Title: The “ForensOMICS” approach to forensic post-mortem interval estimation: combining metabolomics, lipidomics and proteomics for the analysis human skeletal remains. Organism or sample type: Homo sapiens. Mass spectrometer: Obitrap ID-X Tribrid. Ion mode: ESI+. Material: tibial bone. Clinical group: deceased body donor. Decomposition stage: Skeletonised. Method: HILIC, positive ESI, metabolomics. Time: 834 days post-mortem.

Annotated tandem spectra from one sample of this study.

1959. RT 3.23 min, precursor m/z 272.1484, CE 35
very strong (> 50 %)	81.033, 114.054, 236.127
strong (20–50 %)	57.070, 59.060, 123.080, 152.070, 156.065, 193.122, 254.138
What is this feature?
Tentative composition C13H22NO5+. (p = 0.83).
Peak assignments: 254.138 C13H20NO4+ (H2O lost); 236.127 C13H18NO3+ (2 H2O lost); 193.122 C12H17O2+ (CH5NO3 lost); 156.065 C7H10NO3+; 152.070 C8H10NO2+; 123.080 C8H11O+; 114.054 C5H8NO2+; 81.033 C5H5O+; 57.070 C4H9+

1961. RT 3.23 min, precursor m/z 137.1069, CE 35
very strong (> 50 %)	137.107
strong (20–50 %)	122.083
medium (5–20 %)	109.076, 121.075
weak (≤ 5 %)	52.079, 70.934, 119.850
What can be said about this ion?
Likely formula C8H12N2 ([M+H]+, ion C8H13N2+). Likely class: Diazines. (p = 0.95).
Candidates for C8H12N2 [M+H]+, with the chance of each: 3-Ethyl-2,5-dimethylpyrazine, CCc1nc(C)cnc1C: 0.30; 2-ethyl-3,5-dimethylpyrazine, CCc1ncc(C)nc1C: 0.25; 5-Ethyl-2,3-dimethylpyrazine, CCc1cnc(C)c(C)n1: 0.14; 2,6-Diethylpyrazine, CCc1cncc(CC)n1: 0.06; something else: 0.25
Peak assignments: 137.107 precursor; 122.083 C7H10N2+•; 121.075 C7H9N2+ (CH4 lost); 109.076 C6H9N2+ (C2H4 lost)

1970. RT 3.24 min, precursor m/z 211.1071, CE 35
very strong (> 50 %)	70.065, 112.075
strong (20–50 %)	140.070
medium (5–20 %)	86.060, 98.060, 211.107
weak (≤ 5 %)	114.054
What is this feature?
Ion formula C10H15N2O3+; adduct and structure open. Likely class: Carboxylic acids and derivatives. (p = 0.99).
Candidates for C10H16N2O4 [M+H-H2O]+, with the chance of each: CC(=O)N1CCCC1C(=O)NC(C)C(=O)O (in silico): 0.15; something else: 0.85
Peak assignments: 211.107 precursor; 140.070 C7H10NO2+ (C3H5NO lost); 114.054 C5H8NO2+ (C5H7NO lost); 112.075 C6H10NO+ (C4H5NO2 lost); 98.060 C5H8NO+; 86.060 C4H8NO+; 70.065 C4H8N+

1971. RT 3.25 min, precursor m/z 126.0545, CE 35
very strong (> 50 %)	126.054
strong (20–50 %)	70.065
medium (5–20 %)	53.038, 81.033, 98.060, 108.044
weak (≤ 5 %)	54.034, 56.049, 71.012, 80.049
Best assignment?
Ion formula C6H8NO2+; adduct and structure open. (p = 1.00).
Peak assignments: 126.054 precursor; 108.044 C6H6NO+ (H2O lost); 98.060 C5H8NO+ (CO lost); 81.033 C5H5O+ (CH3NO lost); 80.049 C5H6N+ (CH2O2 lost); 71.012 C3H3O2+ (C3H5N lost); 70.065 C4H8N+ (C2O2 lost); 56.049 C3H6N+ (C3H2O2 lost); 54.034 C3H4N+ (C3H4O2 lost); 53.038 C4H5+ (C2H3NO2 lost)

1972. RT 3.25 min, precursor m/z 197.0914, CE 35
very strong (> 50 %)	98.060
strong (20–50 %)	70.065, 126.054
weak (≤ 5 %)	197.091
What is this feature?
Ion formula C9H13N2O3+; adduct and structure open. (p = 0.99).
Candidates for C9H14N2O4 [M+H-H2O]+, with the chance of each: 2-[[2-(2-oxopyrrolidin-1-yl)acetyl]amino]propanoic acid, CC(NC(=O)CN1CCCC1=O)C(=O)O: 0.23; something else: 0.77
Peak assignments: 197.091 precursor; 126.054 C6H8NO2+ (C3H5NO lost); 98.060 C5H8NO+ (C4H5NO2 lost); 70.065 C4H8N+

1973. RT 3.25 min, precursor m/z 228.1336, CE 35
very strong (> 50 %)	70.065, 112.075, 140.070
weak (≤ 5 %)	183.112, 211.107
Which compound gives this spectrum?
Likely formula C10H17N3O3 ([M+H]+, ion C10H18N3O3+). Likely class: Carboxylic acids and derivatives. (p = 0.98).
Candidates for C10H17N3O3 [M+H]+, with the chance of each: CC(=O)N1CCCC1C(=O)NC(C)C(N)=O (in silico): 0.16; something else: 0.84
Peak assignments: 140.070 C7H10NO2+ (C3H8N2O lost); 112.075 C6H10NO+; 70.065 C4H8N+

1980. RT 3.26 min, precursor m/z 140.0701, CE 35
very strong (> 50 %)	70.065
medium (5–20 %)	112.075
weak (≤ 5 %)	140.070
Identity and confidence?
Ion formula C7H10NO2+; adduct and structure open. Possibly formed in the source. (p = 1.00).
Peak assignments: 140.070 precursor; 112.075 C6H10NO+ (CO lost); 70.065 C4H8N+ (C3H2O2 lost)

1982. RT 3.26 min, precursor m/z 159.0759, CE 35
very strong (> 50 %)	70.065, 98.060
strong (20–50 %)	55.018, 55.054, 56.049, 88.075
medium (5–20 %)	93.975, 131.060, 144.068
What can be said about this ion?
Ion formula C6H11N2O3+; adduct and structure open. (p = 0.99).
Candidates for C6H10N2O3 [M+H]+, with the chance of each: (5-oxopyrrolidin-2-yl)methylcarbamic acid, O=C(O)NCC1CCC(=O)N1: 0.08; 3-(2-oxo-1,3-oxazolidin-5-yl)propanamide, NC(=O)CCC1CNC(=O)O1: 0.05; (6-oxopiperidin-3-yl)carbamic acid, O=C(O)NC1CCC(=O)NC1: 0.03; something else: 0.84
Peak assignments: 98.060 C5H8NO+ (CH3NO2 lost); 88.075 C4H10NO+ (C2HNO2 lost); 70.065 C4H8N+ (C2H3NO3 lost); 56.049 C3H6N+; 55.054 C4H7+; 55.018 C3H3O+

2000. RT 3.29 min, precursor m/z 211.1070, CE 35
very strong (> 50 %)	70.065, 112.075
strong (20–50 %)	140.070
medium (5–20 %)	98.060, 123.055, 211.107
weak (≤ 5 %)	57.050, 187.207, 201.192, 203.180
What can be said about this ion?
Ion formula C10H15N2O3+; adduct and structure open. Likely class: Carboxylic acids and derivatives. (p = 0.99).
Candidates for C10H16N2O4 [M+H-H2O]+, with the chance of each: CC(=O)N1CCCC1C(=O)NC(C)C(=O)O (in silico): 0.15; something else: 0.85
Peak assignments: 211.107 precursor; 140.070 C7H10NO2+ (C3H5NO lost); 123.055 C6H7N2O+ (C4H8O2 lost); 112.075 C6H10NO+ (C4H5NO2 lost); 98.060 C5H8NO+; 70.065 C4H8N+

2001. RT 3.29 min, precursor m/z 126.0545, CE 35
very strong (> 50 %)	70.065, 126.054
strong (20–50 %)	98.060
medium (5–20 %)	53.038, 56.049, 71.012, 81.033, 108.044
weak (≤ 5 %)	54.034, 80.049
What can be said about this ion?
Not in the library, but it fragments like 4-Methylcatechol (Cc1ccc(O)c(O)c1) offset by +0.9952 = +N -CH. Likely C6H7NO2, observed as [M+H]+. Treat the relationship as a lead only. Possibly an in-source product of 1972.
Peak assignments: 126.054 precursor; 108.044 C6H6NO+ (H2O lost); 98.060 C5H8NO+ (CO lost); 80.049 C5H6N+ (CH2O2 lost); 70.065 C4H8N+ (C2O2 lost); 56.049 C3H6N+ (C3H2O2 lost); 54.034 C3H4N+ (C3H4O2 lost); 53.038 C4H5+ (C2H3NO2 lost)

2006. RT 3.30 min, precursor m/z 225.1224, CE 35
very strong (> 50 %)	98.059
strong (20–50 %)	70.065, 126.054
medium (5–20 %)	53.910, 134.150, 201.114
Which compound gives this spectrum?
Ion formula C11H17N2O3+; adduct and structure open. (p = 0.99).
Candidates, with the chance of each: O=CC1CCCN1C(=O)C1CCCN1C=O as [M+H]+: 0.15; CC(C)C(NC(=O)C1CCCN1C=O)C(=O)O as [M+H-H2O]+ (in silico): 0.04; something else: 0.81
Peak assignments: 126.054 C6H8NO2+ (C5H9NO lost); 98.059 C5H8NO+; 70.065 C4H8N+

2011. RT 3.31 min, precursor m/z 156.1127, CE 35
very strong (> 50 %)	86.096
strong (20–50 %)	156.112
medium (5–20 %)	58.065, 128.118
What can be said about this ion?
Likely formula C7H13N3O ([M+H]+, ion C7H14N3O+). (p = 0.95).
Candidates for C7H13N3O [M+H]+, with the chance of each: 2-amino-4-butan-2-yl-1,4-dihydroimidazol-5-one, CCC(C)C1N=C(N)NC1=O: 0.12; something else: 0.88
Peak assignments: 156.112 precursor; 128.118 C6H14N3+ (CO lost); 86.096 C5H12N+ (C2H2N2O lost); 58.065 C3H8N+ (C4H6N2O lost)

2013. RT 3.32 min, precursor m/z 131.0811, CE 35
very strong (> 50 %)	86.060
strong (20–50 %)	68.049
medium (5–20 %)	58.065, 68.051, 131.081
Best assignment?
Likely formula C5H10N2O2 ([M+H]+, ion C5H11N2O2+). Likely class: Carboxylic acids and derivatives. (p = 0.99).
Candidates for C5H10N2O2 [M+H]+, with the chance of each: 4-hydroxypyrrolidine-2-carboxamide, NC(=O)C1CC(O)CN1: 0.28; N-(3-hydroxypyrrolidin-2-yl)formamide, O=CNC1NCCC1O: 0.03; something else: 0.69
Peak assignments: 131.081 precursor; 86.060 C4H8NO+ (CH3NO lost); 68.049 C4H6N+ (CH5NO2 lost); 58.065 C3H8N+ (C2H3NO2 lost)

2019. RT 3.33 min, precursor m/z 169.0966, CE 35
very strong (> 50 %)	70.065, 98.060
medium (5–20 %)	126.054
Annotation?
Ion formula C8H13N2O2+; adduct and structure open. (p = 1.00).
Peak assignments: 126.054 C6H8NO2+ (C2H5N lost); 98.060 C5H8NO+ (C3H5NO lost); 70.065 C4H8N+ (C4H5NO2 lost)

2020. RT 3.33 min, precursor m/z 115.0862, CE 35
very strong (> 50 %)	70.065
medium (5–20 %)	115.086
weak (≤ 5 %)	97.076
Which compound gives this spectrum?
Ion formula C5H11N2O+; adduct and structure open. Likely class: Carboxylic acids and derivatives. (p = 1.00).
Candidates, with the chance of each: 3-aminopiperidin-2-one, NC1CCCNC1=O as [M+H]+: 0.18; Ornithine, NCCCC(N)C(=O)O as [M+H-H2O]+: 0.18; prolinamide, NC(=O)C1CCCN1 as [M+H]+: 0.07; something else: 0.57
Peak assignments: 115.086 precursor; 70.065 C4H8N+ (CH3NO lost)

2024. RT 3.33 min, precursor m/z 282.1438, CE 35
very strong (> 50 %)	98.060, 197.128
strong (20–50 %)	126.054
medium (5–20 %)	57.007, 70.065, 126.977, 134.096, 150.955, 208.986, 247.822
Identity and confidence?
Tentative composition C13H20N3O4+. (p = 0.71).
Candidates for C13H21N3O5 [M+H-H2O]+, with the chance of each: CC(C)C(NC(=O)C1CCCN1C=O)C(=O)NCC(=O)O (in silico): 0.23; something else: 0.77
Peak assignments: 197.128 C10H17N2O2+ (C3H3NO2 lost); 134.096 C9H12N+; 126.054 C6H8NO2+; 98.060 C5H8NO+; 70.065 C4H8N+

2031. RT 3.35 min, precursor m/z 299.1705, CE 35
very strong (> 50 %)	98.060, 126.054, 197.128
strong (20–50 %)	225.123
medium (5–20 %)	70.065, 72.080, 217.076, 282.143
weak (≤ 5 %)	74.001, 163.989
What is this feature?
Likely formula C13H22N4O4 ([M+H]+, ion C13H23N4O4+). Likely class: Carboxylic acids and derivatives. (p = 0.91).
Candidates for C13H22N4O4 [M+H]+, with the chance of each: CC(C)C(NC(=O)C1CCCN1C=O)C(=O)NCC(N)=O (in silico): 0.16; something else: 0.84
Peak assignments: 282.143 C13H20N3O4+ (NH3 lost); 225.123 C11H17N2O3+ (C2H6N2O lost); 197.128 C10H17N2O2+; 126.054 C6H8NO2+; 98.060 C5H8NO+; 72.080 C4H10N+; 70.065 C4H8N+

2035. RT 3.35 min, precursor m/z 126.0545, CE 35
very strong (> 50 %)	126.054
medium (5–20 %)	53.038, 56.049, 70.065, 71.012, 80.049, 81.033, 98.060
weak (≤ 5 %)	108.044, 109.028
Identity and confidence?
Ion formula C6H8NO2+; adduct and structure open. (p = 1.00).
Peak assignments: 126.054 precursor; 109.028 C6H5O2+ (NH3 lost); 108.044 C6H6NO+ (H2O lost); 98.060 C5H8NO+ (CO lost); 81.033 C5H5O+ (CH3NO lost); 80.049 C5H6N+ (CH2O2 lost); 71.012 C3H3O2+ (C3H5N lost); 70.065 C4H8N+ (C2O2 lost); 56.049 C3H6N+ (C3H2O2 lost); 53.038 C4H5+ (C2H3NO2 lost)

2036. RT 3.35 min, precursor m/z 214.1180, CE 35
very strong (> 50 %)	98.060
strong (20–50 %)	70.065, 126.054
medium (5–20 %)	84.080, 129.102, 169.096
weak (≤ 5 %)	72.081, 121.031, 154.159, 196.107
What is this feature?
Likely formula C9H15N3O3 ([M+H]+, ion C9H16N3O3+). Likely class: Carboxylic acids and derivatives. (p = 0.90).
Candidates for C9H15N3O3 [M+H]+, with the chance of each: CC(NC(=O)C1CCCN1C=O)C(N)=O (in silico): 0.13; 2-[[2-(2-oxopyrrolidin-1-yl)acetyl]amino]propanamide, CC(NC(=O)CN1CCCC1=O)C(N)=O: 0.08; something else: 0.79
Peak assignments: 169.096 C8H13N2O2+ (CH3NO lost); 129.102 C6H13N2O+ (C3H3NO2 lost); 126.054 C6H8NO2+ (C3H8N2O lost); 98.060 C5H8NO+; 84.080 C5H10N+; 70.065 C4H8N+

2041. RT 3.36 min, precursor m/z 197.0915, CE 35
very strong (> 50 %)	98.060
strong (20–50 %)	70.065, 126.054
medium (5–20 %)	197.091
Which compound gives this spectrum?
Ion formula C9H13N2O3+; adduct and structure open. (p = 0.99).
Peak assignments: 197.091 precursor; 126.054 C6H8NO2+ (C3H5NO lost); 98.060 C5H8NO+ (C4H5NO2 lost); 70.065 C4H8N+

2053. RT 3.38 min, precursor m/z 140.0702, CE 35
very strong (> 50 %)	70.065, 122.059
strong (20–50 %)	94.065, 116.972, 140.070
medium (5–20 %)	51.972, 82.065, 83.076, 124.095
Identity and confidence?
Ion formula C7H10NO2+; adduct and structure open. (p = 1.00).
Peak assignments: 140.070 precursor; 122.059 C7H8NO+ (H2O lost); 94.065 C6H8N+ (CH2O2 lost); 82.065 C5H8N+ (C2H2O2 lost); 70.065 C4H8N+ (C3H2O2 lost)

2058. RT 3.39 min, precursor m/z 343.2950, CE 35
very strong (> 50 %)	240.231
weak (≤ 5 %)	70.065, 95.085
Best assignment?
Ion formula C19H39N2O3+; adduct and structure open. Likely class: Carboxylic acids and derivatives. (p = 1.00).
Peak assignments: 240.231 C15H30NO+

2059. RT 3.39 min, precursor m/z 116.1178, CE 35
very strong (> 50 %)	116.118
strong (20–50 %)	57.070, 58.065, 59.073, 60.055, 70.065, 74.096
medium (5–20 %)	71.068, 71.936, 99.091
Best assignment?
Likely formula C5H13N3 ([M+H]+, ion C5H14N3+). Likely class: Organonitrogen compounds. (p = 0.97).
Candidates for C5H13N3 [M+H]+, with the chance of each: 2-butylguanidine, CCCCN=C(N)N: 0.22; something else: 0.78
Peak assignments: 116.118 precursor; 99.091 C5H11N2+ (NH3 lost); 74.096 C4H12N+ (CH2N2 lost); 70.065 C4H8N+ (CH6N2 lost); 58.065 C3H8N+ (C2H6N2 lost); 57.070 C4H9+ (CH5N3 lost)

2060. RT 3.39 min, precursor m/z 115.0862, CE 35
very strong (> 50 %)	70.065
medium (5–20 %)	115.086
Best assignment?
Ion formula C5H11N2O+; adduct and structure open. Likely class: Carboxylic acids and derivatives. Possibly formed in the source. (p = 1.00).
Peak assignments: 115.086 precursor; 70.065 C4H8N+ (CH3NO lost)

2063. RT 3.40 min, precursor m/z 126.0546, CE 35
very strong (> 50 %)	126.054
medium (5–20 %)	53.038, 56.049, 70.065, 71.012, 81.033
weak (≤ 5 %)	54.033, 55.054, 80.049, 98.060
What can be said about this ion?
Ion formula C6H8NO2+; adduct and structure open. (p = 1.00).
Peak assignments: 126.054 precursor; 98.060 C5H8NO+ (CO lost); 81.033 C5H5O+ (CH3NO lost); 80.049 C5H6N+ (CH2O2 lost); 71.012 C3H3O2+ (C3H5N lost); 70.065 C4H8N+ (C2O2 lost); 56.049 C3H6N+ (C3H2O2 lost); 55.054 C4H7+ (C2HNO2 lost); 54.033 C3H4N+ (C3H4O2 lost); 53.038 C4H5+ (C2H3NO2 lost)

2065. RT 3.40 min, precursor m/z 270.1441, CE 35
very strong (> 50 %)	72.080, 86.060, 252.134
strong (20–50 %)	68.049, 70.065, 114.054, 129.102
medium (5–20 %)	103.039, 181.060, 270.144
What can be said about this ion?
Likely formula C12H19N3O4 ([M+H]+, ion C12H20N3O4+). Likely class: Carboxylic acids and derivatives. (p = 0.76).
Peak assignments: 270.144 precursor; 252.134 C12H18N3O3+ (H2O lost); 181.060 C8H9N2O3+ (C4H11NO lost); 129.102 C6H13N2O+; 114.054 C5H8NO2+; 103.039 C4H7O3+; 86.060 C4H8NO+; 72.080 C4H10N+; 70.065 C4H8N+; 68.049 C4H6N+

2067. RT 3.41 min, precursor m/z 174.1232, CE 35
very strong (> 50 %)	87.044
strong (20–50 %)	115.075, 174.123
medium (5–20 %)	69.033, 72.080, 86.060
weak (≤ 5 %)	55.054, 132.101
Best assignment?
Likely formula C7H15N3O2 ([M+H]+, ion C7H16N3O2+). Likely class: Carboxylic acids and derivatives. (p = 0.97).
Candidates for C7H15N3O2 [M+H]+, with the chance of each: ethyl 4-(diaminomethylideneamino)butanoate, CCOC(=O)CCCNC(=N)N (in silico): 0.17; something else: 0.83
Peak assignments: 174.123 precursor; 115.075 C6H11O2+ (CH5N3 lost); 87.044 C4H7O2+ (C3H9N3 lost); 86.060 C4H8NO+ (C3H8N2O lost); 72.080 C4H10N+; 69.033 C4H5O+

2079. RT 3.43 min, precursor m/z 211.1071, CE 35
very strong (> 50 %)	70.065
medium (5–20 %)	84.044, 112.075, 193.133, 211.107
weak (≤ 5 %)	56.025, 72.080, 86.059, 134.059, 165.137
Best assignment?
Ion formula C10H15N2O3+; adduct and structure open. Likely class: Carboxylic acids and derivatives. (p = 0.97).
Peak assignments: 211.107 precursor; 112.075 C6H10NO+ (C4H5NO2 lost); 86.059 C4H8NO+; 84.044 C4H6NO+; 72.080 C4H10N+; 70.065 C4H8N+

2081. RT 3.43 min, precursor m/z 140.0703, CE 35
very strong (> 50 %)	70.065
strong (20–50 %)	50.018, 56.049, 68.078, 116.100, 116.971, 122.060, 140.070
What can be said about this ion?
Ion formula C7H10NO2+; adduct and structure open. (p = 0.99).
Candidates, with the chance of each: N-acetylproline, CC(=O)N1CCCC1C(=O)O as [M+H-H2O]+: 0.26; C=C1OC(=O)N2CCCC12 as [M+H]+: 0.07; something else: 0.67
Peak assignments: 140.070 precursor; 122.060 C7H8NO+ (H2O lost); 70.065 C4H8N+ (C3H2O2 lost); 56.049 C3H6N+ (C4H4O2 lost)

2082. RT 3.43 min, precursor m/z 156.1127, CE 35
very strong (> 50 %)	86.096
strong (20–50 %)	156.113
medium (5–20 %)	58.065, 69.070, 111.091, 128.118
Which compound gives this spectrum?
Likely formula C7H13N3O ([M+H]+, ion C7H14N3O+). (p = 0.96).
Candidates for C7H13N3O [M+H]+, with the chance of each: 2-amino-4-butan-2-yl-1,4-dihydroimidazol-5-one, CCC(C)C1N=C(N)NC1=O: 0.12; something else: 0.88
Peak assignments: 156.113 precursor; 128.118 C6H14N3+ (CO lost); 111.091 C6H11N2+ (CH3NO lost); 86.096 C5H12N+ (C2H2N2O lost); 69.070 C5H9+ (C2H5N3O lost); 58.065 C3H8N+ (C4H6N2O lost)

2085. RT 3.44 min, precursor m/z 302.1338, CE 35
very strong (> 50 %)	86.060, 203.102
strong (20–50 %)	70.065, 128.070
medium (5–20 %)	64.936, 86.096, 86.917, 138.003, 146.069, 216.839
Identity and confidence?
Likely formula C12H19N3O6 ([M+H]+, ion C12H20N3O6+). Likely class: Carboxylic acids and derivatives. (p = 0.85).
Peak assignments: 203.102 C8H15N2O4+ (C4H5NO2 lost); 138.003 C2H4NO6+; 128.070 C6H10NO2+; 86.096 C5H12N+; 86.060 C4H8NO+; 70.065 C4H8N+

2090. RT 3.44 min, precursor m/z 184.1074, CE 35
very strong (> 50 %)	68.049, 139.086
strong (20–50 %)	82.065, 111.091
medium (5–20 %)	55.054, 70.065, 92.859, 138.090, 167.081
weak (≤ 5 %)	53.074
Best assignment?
Likely formula C8H13N3O2 ([M+H]+, ion C8H14N3O2+). Likely class: Carboxylic acids and derivatives. (p = 0.96).
Peak assignments: 167.081 C8H11N2O2+ (NH3 lost); 139.086 C7H11N2O+ (CH3NO lost); 111.091 C6H11N2+ (C2H3NO2 lost); 82.065 C5H8N+; 70.065 C4H8N+; 68.049 C4H6N+; 55.054 C4H7+

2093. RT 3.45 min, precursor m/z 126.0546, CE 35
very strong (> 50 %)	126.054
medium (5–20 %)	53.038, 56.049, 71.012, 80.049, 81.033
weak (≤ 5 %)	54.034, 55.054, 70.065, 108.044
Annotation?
Ion formula C6H8NO2+; adduct and structure open. (p = 1.00).
Peak assignments: 126.054 precursor; 108.044 C6H6NO+ (H2O lost); 81.033 C5H5O+ (CH3NO lost); 80.049 C5H6N+ (CH2O2 lost); 71.012 C3H3O2+ (C3H5N lost); 70.065 C4H8N+ (C2O2 lost); 56.049 C3H6N+ (C3H2O2 lost); 55.054 C4H7+ (C2HNO2 lost); 54.034 C3H4N+ (C3H4O2 lost); 53.038 C4H5+ (C2H3NO2 lost)

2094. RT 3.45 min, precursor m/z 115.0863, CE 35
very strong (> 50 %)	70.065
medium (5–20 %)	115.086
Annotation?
Ion formula C5H11N2O+; adduct and structure open. Likely class: Carboxylic acids and derivatives. Possibly formed in the source. (p = 1.00).
Peak assignments: 115.086 precursor; 70.065 C4H8N+ (CH3NO lost)

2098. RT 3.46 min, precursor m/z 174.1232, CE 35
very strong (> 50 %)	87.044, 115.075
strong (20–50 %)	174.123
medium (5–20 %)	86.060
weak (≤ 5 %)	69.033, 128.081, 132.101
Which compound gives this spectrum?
Likely formula C7H15N3O2 ([M+H]+, ion C7H16N3O2+). Likely class: Carboxylic acids and derivatives. (p = 0.99).
Candidates for C7H15N3O2 [M+H]+, with the chance of each: ethyl 4-(diaminomethylideneamino)butanoate, CCOC(=O)CCCNC(=N)N (in silico): 0.17; something else: 0.83
Peak assignments: 174.123 precursor; 128.081 C5H10N3O+ (C2H6O lost); 115.075 C6H11O2+ (CH5N3 lost); 87.044 C4H7O2+ (C3H9N3 lost); 86.060 C4H8NO+ (C3H8N2O lost); 69.033 C4H5O+

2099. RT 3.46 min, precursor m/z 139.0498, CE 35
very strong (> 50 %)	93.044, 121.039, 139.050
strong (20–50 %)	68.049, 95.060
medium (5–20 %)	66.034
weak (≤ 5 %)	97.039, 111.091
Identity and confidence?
[M+H]+ of Urocanic acid (C6H6N2O2); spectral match. O=C(O)C=Cc1cnc[nH]1. Compound class: Organoheterocyclic compounds / Azoles.
Peak assignments: 139.050 precursor; 121.039 C6H5N2O+ (H2O lost); 97.039 C4H5N2O+ (C2H2O lost); 95.060 C5H7N2+ (CO2 lost); 93.044 C5H5N2+ (CH2O2 lost); 68.049 C4H6N+ (C2HNO2 lost); 66.034 C4H4N+ (C2H3NO2 lost)

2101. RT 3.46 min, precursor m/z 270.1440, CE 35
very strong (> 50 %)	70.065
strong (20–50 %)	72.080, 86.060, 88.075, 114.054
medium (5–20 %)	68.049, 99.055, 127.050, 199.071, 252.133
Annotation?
Likely formula C12H19N3O4 ([M+H]+, ion C12H20N3O4+). (p = 0.73).
Peak assignments: 252.133 C12H18N3O3+ (H2O lost); 199.071 C8H11N2O4+ (C4H9N lost); 127.050 C5H7N2O2+; 114.054 C5H8NO2+; 99.055 C4H7N2O+; 88.075 C4H10NO+; 86.060 C4H8NO+; 72.080 C4H10N+; 70.065 C4H8N+; 68.049 C4H6N+

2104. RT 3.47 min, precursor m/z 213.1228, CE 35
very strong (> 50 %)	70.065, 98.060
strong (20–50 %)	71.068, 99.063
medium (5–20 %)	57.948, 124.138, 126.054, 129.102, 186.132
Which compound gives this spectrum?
Likely formula C10H16N2O3 ([M+H]+, ion C10H17N2O3+). Likely class: Carboxylic acids and derivatives. (p = 0.96).
Candidates for C10H16N2O3 [M+H]+, with the chance of each: 2-(morpholine-4-carbonyl)pyrrolidine-1-carbaldehyde, O=CN1CCCC1C(=O)N1CCOCC1: 0.23; Pro-Pro, O=C(O)C1CCCN1C(=O)C1CCCN1: 0.05; something else: 0.72
Peak assignments: 129.102 C6H13N2O+ (C4H4O2 lost); 126.054 C6H8NO2+ (C4H9NO lost); 98.060 C5H8NO+; 70.065 C4H8N+
